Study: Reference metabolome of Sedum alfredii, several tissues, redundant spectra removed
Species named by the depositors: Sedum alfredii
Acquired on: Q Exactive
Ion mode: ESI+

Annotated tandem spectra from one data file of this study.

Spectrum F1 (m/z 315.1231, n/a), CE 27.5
55.0188 10 C3H3O+
55.0550 5 C4H7+
67.0551 5 C5H7+
70.0660 7
79.0549 8 C6H7+
81.0706 11 C6H9+
84.0816 5
86.0972 5
91.0549 33 C7H7+
93.0706 8 C7H9+
95.0499 7 C6H7O+
95.0861 5 C7H11+
103.0545 4 C8H7+
105.0704 29 C8H9+
107.0860 7 C8H11+
119.0496 36 C8H7O+
119.0860 6 C9H11+
121.0652 19 C8H9O+
121.1015 5 C9H13+
122.0680 6
133.0655 5 C9H9O+
135.0809 6 C9H11O+
137.0593 5 C8H9O2+
143.0855 4 C11H11+
147.0442 100 C9H7O2+
163.0746 5
165.0550 76 C9H9O3+
297.1873 4
Result: Likely formula C18H18O5 ([M+H]+, ion C18H19O5+). (p = 0.84)

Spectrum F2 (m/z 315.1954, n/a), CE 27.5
59.0500 100 C3H7O+
91.0548 20 C7H7+
105.0704 57 C8H9+
111.0444 15 C6H7O2+
119.0859 11 C9H11+
131.0858 32 C10H11+
135.0807 10 C9H11O+
143.0856 18 C11H11+
145.1014 19 C11H13+
155.0855 41 C12H11+
157.1013 39 C12H13+
159.1170 47 C12H15+
169.1013 12 C13H13+
171.1167 28 C13H15+
181.1014 16 C14H13+
183.1170 12 C14H15+
185.1324 11 C14H17+
195.1171 16 C15H15+
209.1326 12 C16H17+
211.1482 33 C16H19+
213.1639 32 C16H21+
227.1793 13 C17H23+ loss of C3H4O3
237.1637 28 C18H21+ loss of C2H6O3
253.1589 10 C18H21O+ loss of C2H6O2
255.1742 27 C18H23O+ loss of C2H4O2
279.1744 23 C20H23O+ loss of 2 H2O
297.1847 18
315.1937 26 C20H27O3+ (precursor)
Result: Composition C20H27O3+; not identified further. (p = 1.00)

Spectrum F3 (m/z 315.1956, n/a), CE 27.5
59.0500 100 C3H7O+
91.0548 22 C7H7+
105.0704 60 C8H9+
111.0444 16 C6H7O2+
117.0704 11 C9H9+
119.0859 13 C9H11+
131.0858 32 C10H11+
135.0808 13 C9H11O+
143.0856 19 C11H11+
145.1013 18 C11H13+
155.0856 36 C12H11+
157.1014 40 C12H13+
159.1170 48 C12H15+
169.1015 11 C13H13+
171.1170 25 C13H15+
181.1015 16 C14H13+
183.1167 12 C14H15+
185.1327 11 C14H17+
195.1171 17 C15H15+
209.1324 13 C16H17+
211.1483 35 C16H19+
213.1639 38 C16H21+
227.1790 14
237.1638 30 C18H21+ loss of C2H6O3
255.1745 25 C18H23O+ loss of C2H4O2
279.1742 18
297.1846 16
315.1954 13 C20H27O3+ (precursor)
Result: Composition C20H27O3+; not identified further. (p = 1.00)

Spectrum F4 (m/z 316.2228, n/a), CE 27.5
86.0971 100 C5H12N+
132.1020 6 C6H14NO2+
157.1337 57 C8H17N2O+
185.1286 31 C9H17N2O2+
245.1861 4
Result: Likely formula C15H29N3O4 ([M+H]+, ion C15H30N3O4+). (p = 0.99).
Chance of each structure for C15H29N3O4 [M+H]+: Ala-Ile-Ile, CCC(C)C(NC(=O)C(NC(=O)C(C)N)C(C)CC)C(=O)O 0.08; Ala-Ile-Leu, CCC(C)C(NC(=O)C(C)N)C(=O)NC(CC(C)C)C(=O)O 0.06; Ala-Leu-Ile, CCC(C)C(NC(=O)C(CC(C)C)NC(=O)C(C)N)C(=O)O 0.05; Ala-Leu-Leu, CC(C)CC(NC(=O)C(CC(C)C)NC(=O)C(C)N)C(=O)O 0.03; none of these 0.78

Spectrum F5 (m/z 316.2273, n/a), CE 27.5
67.0550 2
68.0503 3
69.0708 5 C5H9+
79.0549 7 C6H7+
80.0502 2
81.0583 2
81.0706 15 C6H9+
82.0658 4 C5H8N+
91.0548 14 C7H7+
93.0704 5 C7H9+
95.0862 3
98.0970 3
103.0547 3
105.0704 60 C8H9+
108.0813 4 C7H10N+
110.0969 100 C7H12N+
117.0702 3
120.0810 5 C8H10N+
160.1128 3
186.1281 4 C13H16N+
200.1436 5 C14H18N+
201.1514 34 C14H19N+•
202.1593 14 C14H20N+
270.2218 37 C19H28N+ loss of CH2O2
298.2171 4 C20H28NO+ loss of H2O
316.2271 9 C20H30NO2+ (precursor)
Result: Likely formula C20H29NO2 ([M+H]+, ion C20H30NO2+). (p = 0.74)

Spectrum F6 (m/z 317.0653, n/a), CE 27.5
92.0263 2 C6H4O+•
93.0341 2 C6H5O+
109.0289 1 C6H5O2+
121.0289 2 C7H5O2+
121.0651 2 C8H9O+
122.0683 1
126.0314 1
139.0390 1 C7H7O3+
151.0391 1 C8H7O3+
153.0184 15 C7H5O4+
165.0184 1 C8H5O4+
201.0546 2 C12H9O3+
203.0339 1 C11H7O4+
217.0498 2 C12H9O4+
218.0576 1
228.0417 3 C13H8O4+•
229.0498 7 C13H9O4+ loss of C3H4O3
231.0292 1 C12H7O5+ loss of C4H6O2
245.0446 3 C13H9O5+ loss of C3H4O2
246.0525 3 C13H10O5+•
257.0445 4 C14H9O5+ loss of C2H4O2
272.2012 1
273.0394 3 C14H9O6+ loss of C2H4O
273.2046 2
274.0473 6 C14H10O6+•
285.0395 8 C15H9O6+ loss of CH4O
302.0423 21 C15H10O7+•
317.0656 100 C16H13O7+ (precursor)
Result: Composition C16H13O7+; not identified further. Class: Flavonoids. (p = 1.00)

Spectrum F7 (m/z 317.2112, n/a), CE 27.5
55.0552 3
67.0551 5 C5H7+
69.0344 5 C4H5O+
69.0707 8 C5H9+
79.0549 7 C6H7+
81.0706 7 C6H9+
91.0549 12 C7H7+
93.0705 20 C7H9+
95.0497 100 C6H7O+
95.0860 7 C7H11+
97.0655 3
105.0703 14 C8H9+
107.0859 17 C8H11+
109.0651 3
119.0857 7 C9H11+
121.0650 10 C8H9O+
121.1015 30 C9H13+
131.0858 13 C10H11+
133.1012 5 C10H13+
135.0806 4
143.0862 3
149.0961 13 C10H13O+
159.0806 26 C11H11O+
167.1068 50 C10H15O2+
177.0907 4 C11H13O2+
233.1536 7 C15H21O2+ loss of C5H8O
299.2013 4 C20H27O2+ loss of H2O
317.2119 8 C20H29O3+ (precursor)
Result: Composition C20H29O3+; not identified further. (p = 1.00)

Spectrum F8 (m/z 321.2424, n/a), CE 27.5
55.0551 34 C4H7+
67.0551 38 C5H7+
69.0707 89 C5H9+
79.0549 23 C6H7+
81.0706 100 C6H9+
83.0862 43 C6H11+
85.0654 18 C5H9O+
91.0548 16 C7H7+
93.0704 50 C7H9+
95.0861 82 C7H11+
105.0705 34 C8H9+
107.0861 56 C8H11+
109.0652 29 C7H9O+
109.1016 67 C8H13+
111.0807 26 C7H11O+
119.0859 38 C9H11+
121.1016 42 C9H13+
123.1170 48 C9H15+
133.1014 23 C10H13+
135.1170 46 C10H15+
137.0961 20 C9H13O+
145.1015 19 C11H13+
147.1169 28 C11H15+
149.1326 25 C11H17+
193.1223 20 C12H17O2+
193.1586 20 C13H21O+
303.2318 63
321.2425 30 C20H33O3+ (precursor)
Result: Composition C20H33O3+; not identified further. (p = 1.00)

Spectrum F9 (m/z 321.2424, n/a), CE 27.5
55.0551 13 C4H7+
67.0551 36 C5H7+
69.0344 32 C4H5O+
69.0707 82 C5H9+
71.0499 14 C4H7O+
79.0550 12 C6H7+
81.0706 81 C6H9+
91.0547 12 C7H7+
93.0705 37 C7H9+
95.0861 39 C7H11+
105.0703 22 C8H9+
107.0860 49 C8H11+
109.1016 100 C8H13+
111.1172 14 C8H15+
119.0859 19 C9H11+
121.1015 19 C9H13+
123.1171 68 C9H15+
133.1013 26 C10H13+
135.1169 30 C10H15+
147.1167 13 C11H15+
151.1119 75 C10H15O+
161.0966 12 C11H13O+
179.1068 77 C11H15O2+
181.1224 22 C11H17O2+
193.1226 19 C12H17O2+
285.2217 11 C20H29O+ loss of 2 H2O
303.2317 48
321.2430 35 C20H33O3+ (precursor)
Result: Composition C20H33O3+; not identified further. (p = 1.00)

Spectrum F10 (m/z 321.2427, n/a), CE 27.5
55.0551 24 C4H7+
67.0551 53 C5H7+
69.0707 38 C5H9+
79.0550 23 C6H7+
81.0706 82 C6H9+
83.0498 19 C5H7O+
91.0548 24 C7H7+
93.0705 57 C7H9+
95.0862 65 C7H11+
97.0654 27 C6H9O+
105.0704 47 C8H9+
107.0860 52 C8H11+
109.1016 100 C8H13+
119.0859 52 C9H11+
121.1015 37 C9H13+
123.0807 20 C8H11O+
133.1015 37 C10H13+
135.1169 20 C10H15+
137.0963 25 C9H13O+
145.1016 18 C11H13+
147.1170 22 C11H15+
151.0754 23 C9H11O2+
159.1169 27 C12H15+
161.1327 26 C12H17+
165.0913 39 C10H13O2+
207.1381 21 C13H19O2+
303.2318 27 C20H31O2+ loss of H2O
321.2435 22 C20H33O3+ (precursor)
Result: Composition C20H33O3+; not identified further. (p = 1.00)

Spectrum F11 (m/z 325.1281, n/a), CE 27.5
55.0552 4 C4H7+
69.0344 4 C4H5O+
83.0499 31 C5H7O+
91.0548 11 C7H7+
93.0704 15 C7H9+
105.0704 17 C8H9+
107.0861 5 C8H11+
111.0445 7 C6H7O2+
119.0495 6 C8H7O+
119.0858 13 C9H11+
121.0651 9 C8H9O+
133.0651 5 C9H9O+
133.1013 26 C10H13+
135.0806 5 C9H11O+
136.0885 7
137.0599 14 C8H9O2+
142.0777 5
147.0439 4 C9H7O2+
147.1167 14 C11H15+
149.0962 10 C10H13O+
157.1013 8 C12H13+
160.0884 6
161.0962 32 C11H13O+
175.1119 43 C12H15O+
188.0830 5
203.1066 29 C13H15O2+
221.1173 100 C13H17O3+
325.1284 10 C16H21O7+ (precursor)
Result: Likely formula C16H20O7 ([M+H]+, ion C16H21O7+). (p = 0.85)

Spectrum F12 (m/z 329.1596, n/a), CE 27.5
67.0551 10 C5H7+
69.0707 13 C5H9+
70.0386 7
81.0704 16 C6H9+
83.0861 9 C6H11+
85.0655 12 C5H9O+
87.0083 8 C3H3O3+
93.0704 5 C7H9+
95.0861 60 C7H11+
98.9847 81
99.0809 6 C6H11O+
105.0702 8 C8H9+
107.0861 10 C8H11+
109.1014 7 C8H13+
113.0965 5 C7H13O+
119.0858 12 C9H11+
121.1016 17 C9H13+
123.0806 15 C8H11O+
135.1169 7 C10H15+
161.1328 16 C12H17+
174.9926 8
179.1431 18 C12H19O+
197.1538 100 C12H21O2+
207.1381 6 C13H19O2+
225.1487 8 C13H21O3+
243.1603 9 C13H23O4+ loss of C3H2O3
283.1537 9
311.1482 13
Result: Likely formula C16H24O7 ([M+H]+, ion C16H25O7+). (p = 0.95)

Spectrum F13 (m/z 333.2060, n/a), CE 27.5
55.0552 11 C4H7+
57.0708 7 C4H9+
67.0551 10 C5H7+
69.0343 8 C4H5O+
71.0500 10 C4H7O+
79.0550 21 C6H7+
81.0706 24 C6H9+
83.0498 12 C5H7O+
91.0549 21 C7H7+
93.0706 12 C7H9+
95.0498 45 C6H7O+
95.0861 17 C7H11+
97.0652 6 C6H9O+
98.9847 10
105.0704 19 C8H9+
107.0861 55 C8H11+
109.0653 55 C7H9O+
117.0703 6 C9H9+
119.0860 9 C9H11+
123.0808 28 C8H11O+
125.0965 14 C8H13O+
133.1015 6 C10H13+
135.0806 52 C9H11O+
147.0806 8 C10H11O+
151.0755 30 C9H11O2+
153.0911 17 C9H13O2+
315.1960 7 C20H27O3+ loss of H2O
333.2062 100 C20H29O4+ (precursor)
Result: Likely formula C20H28O4 ([M+H]+, ion C20H29O4+). (p = 0.84)

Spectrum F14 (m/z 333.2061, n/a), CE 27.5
55.0552 8 C4H7+
57.0709 6 C4H9+
67.0551 9 C5H7+
69.0343 8 C4H5O+
71.0500 10 C4H7O+
79.0550 21 C6H7+
81.0706 31 C6H9+
83.0498 11 C5H7O+
91.0549 19 C7H7+
93.0705 13 C7H9+
95.0497 41 C6H7O+
95.0861 12 C7H11+
97.0654 9 C6H9O+
98.9846 5
105.0704 17 C8H9+
107.0860 56 C8H11+
109.0652 44 C7H9O+
111.0809 6 C7H11O+
119.0858 5 C9H11+
123.0807 22 C8H11O+
125.0963 14 C8H13O+
135.0806 52 C9H11O+
147.0805 6 C10H11O+
151.0754 15 C9H11O2+
153.0912 17 C9H13O2+
218.1904 32
315.1961 8 C20H27O3+ loss of H2O
333.2066 100 C20H29O4+ (precursor)
Result: Composition C20H29O4+; not identified further. (p = 1.00)

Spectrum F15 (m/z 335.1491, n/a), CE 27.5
53.0395 6 C4H5+
69.0344 3
69.0707 15 C5H9+
79.0551 4 C6H7+
81.0342 34 C5H5O+
81.0706 5 C6H9+
93.0705 8 C7H9+
97.0652 3
105.0703 9 C8H9+
107.0860 8 C8H11+
109.0288 100 C6H5O2+
119.0859 4 C9H11+
121.0651 6 C8H9O+
121.1015 5 C9H13+
127.0393 5 C6H7O3+
135.0808 3
145.1014 9 C11H13+
150.0550 12
161.0960 5 C11H13O+
163.1118 17 C11H15O+
166.0502 4
173.0958 3
191.1068 13 C12H15O2+
218.1172 4
246.1135 3
271.1333 5 C17H19O3+ loss of CH2O2 + H2O
299.1298 4
317.1078 4
Result: Composition C18H23O6+; not identified further. (p = 1.00)

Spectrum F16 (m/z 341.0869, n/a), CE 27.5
84.0815 2
91.0548 11 C7H7+
119.0495 24 C8H7O+
147.0442 100 C9H7O2+
179.0341 9 C9H7O4+
323.0765 3
Result: Precursor ion composition C15H17O9+; no structure assigned.

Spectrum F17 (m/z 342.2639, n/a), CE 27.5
55.0187 16 C3H3O+
55.0551 30 C4H7+
57.0709 21 C4H9+
67.0551 64 C5H7+
69.0708 19 C5H9+
79.0549 27 C6H7+
81.0706 69 C6H9+
83.0501 20 C5H7O+
83.0862 17 C6H11+
91.0549 48 C7H7+
93.0704 45 C7H9+
95.0861 38 C7H11+
105.0704 44 C8H9+
107.0860 42 C8H11+
109.1017 60 C8H13+
119.0859 22 C9H11+
121.1015 16 C9H13+
123.0807 13 C8H11O+
123.1174 19 C9H15+
125.0964 22 C8H13O+
133.1015 96 C10H13+
137.0961 17 C9H13O+
145.1010 14 C11H13+
151.1120 100 C10H15O+
183.1380 34 C11H19O2+
275.2005 54 C18H27O2+ loss of CH9NO2
293.2122 21 C18H29O3+ loss of CH7NO
307.2277 22 C19H31O3+ loss of H2O + NH3
Result: Likely formula C19H32O4 ([M+NH4]+, ion C19H36NO4+). (p = 0.99)

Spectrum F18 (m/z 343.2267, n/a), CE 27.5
55.0551 11 C4H7+
67.0550 17 C5H7+
71.0499 17 C4H7O+
79.0549 16 C6H7+
81.0706 18 C6H9+
91.0548 23 C7H7+
93.0704 51 C7H9+
95.0497 40 C6H7O+
95.0861 60 C7H11+
97.0653 12 C6H9O+
105.0703 56 C8H9+
107.0859 38 C8H11+
109.0652 10 C7H9O+
117.0702 20 C9H9+
119.0857 20 C9H11+
121.0651 13 C8H9O+
123.0808 22 C8H11O+
130.0777 11 C10H10+•
133.1012 12 C10H13+
135.0806 21 C9H11O+
135.1170 13 C10H15+
145.1013 60 C11H13+
147.0806 11 C10H11O+
151.0753 34 C9H11O2+
163.1118 52 C11H15O+
165.0912 14 C10H13O2+
221.1536 24 C14H21O2+
343.2267 100 C22H31O3+ (precursor)
Result: Composition C22H31O3+; not identified further. (p = 1.00)

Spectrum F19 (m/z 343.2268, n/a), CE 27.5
55.0551 18 C4H7+
67.0551 39 C5H7+
79.0549 32 C6H7+
81.0706 33 C6H9+
91.0548 45 C7H7+
93.0704 67 C7H9+
95.0497 85 C6H7O+
95.0861 32 C7H11+
97.0652 18 C6H9O+
105.0703 75 C8H9+
107.0860 36 C8H11+
117.0702 19 C9H9+
119.0859 47 C9H11+
121.0649 22 C8H9O+
121.1015 63 C9H13+
131.0857 42 C10H11+
133.1014 35 C10H13+
135.0808 31 C9H11O+
142.0780 25 C11H10+•
143.0857 29 C11H11+
145.1013 36 C11H13+
157.1008 28 C12H13+
159.0802 24 C11H11O+
167.1068 100 C10H15O2+
173.1327 20 C13H17+
185.0961 20 C13H13O+
240.2326 40
343.2268 19 C22H31O3+ (precursor)
Result: Composition C22H31O3+; not identified further. (p = 1.00)

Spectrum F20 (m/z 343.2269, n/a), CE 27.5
55.0552 11 C4H7+
67.0551 21 C5H7+
71.0500 18 C4H7O+
79.0550 20 C6H7+
81.0706 25 C6H9+
91.0549 28 C7H7+
93.0705 57 C7H9+
95.0497 44 C6H7O+
95.0861 62 C7H11+
97.0654 16 C6H9O+
105.0704 70 C8H9+
107.0860 41 C8H11+
109.0650 12 C7H9O+
117.0703 30 C9H9+
119.0859 26 C9H11+
121.0652 16 C8H9O+
121.1014 13 C9H13+
123.0809 21 C8H11O+
130.0776 16 C10H10+•
133.1012 12 C10H13+
135.0806 23 C9H11O+
135.1168 11 C10H15+
145.1013 68 C11H13+
151.0755 35 C9H11O2+
163.1118 53 C11H15O+
165.0912 13 C10H13O2+
221.1535 24 C14H21O2+
343.2268 100 C22H31O3+ (precursor)
Result: Composition C22H31O3+; not identified further. (p = 1.00)

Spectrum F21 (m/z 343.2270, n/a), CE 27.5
55.0551 12 C4H7+
67.0551 18 C5H7+
71.0500 15 C4H7O+
79.0550 15 C6H7+
81.0706 22 C6H9+
91.0548 26 C7H7+
93.0705 52 C7H9+
95.0497 42 C6H7O+
95.0861 62 C7H11+
105.0704 57 C8H9+
107.0860 39 C8H11+
109.0653 11 C7H9O+
117.0702 23 C9H9+
119.0859 20 C9H11+
121.0651 12 C8H9O+
121.1015 12 C9H13+
123.0807 19 C8H11O+
130.0779 11 C10H10+•
133.1014 12 C10H13+
135.0806 18 C9H11O+
135.1170 12 C10H15+
145.1013 62 C11H13+
147.0805 12 C10H11O+
151.0755 34 C9H11O2+
163.1119 44 C11H15O+
165.0913 12 C10H13O2+
221.1537 24 C14H21O2+
343.2268 100 C22H31O3+ (precursor)
Result: Composition C22H31O3+; not identified further. (p = 1.00)

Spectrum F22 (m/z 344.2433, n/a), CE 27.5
55.0551 13 C4H7+
57.0344 13 C3H5O+
67.0551 28 C5H7+
69.0707 45 C5H9+
70.0660 9
71.0500 18 C4H7O+
79.0550 37 C6H7+
81.0343 14 C5H5O+
81.0706 37 C6H9+
83.0499 10 C5H7O+
91.0548 28 C7H7+
93.0704 29 C7H9+
95.0497 19 C6H7O+
95.0861 20 C7H11+
97.0653 100 C6H9O+
105.0703 25 C8H9+
107.0860 16 C8H11+
109.0653 12 C7H9O+
109.1016 11 C8H13+
115.0758 34 C6H11O2+
117.0702 14 C9H9+
119.0858 15 C9H11+
121.0650 12 C8H9O+
121.1016 9 C9H13+
131.0856 15 C10H11+
133.1015 15 C10H13+
145.1016 10 C11H13+
273.1846 9
Result: Likely formula C18H30O5 ([M+NH4]+, ion C18H34NO5+). (p = 0.98)
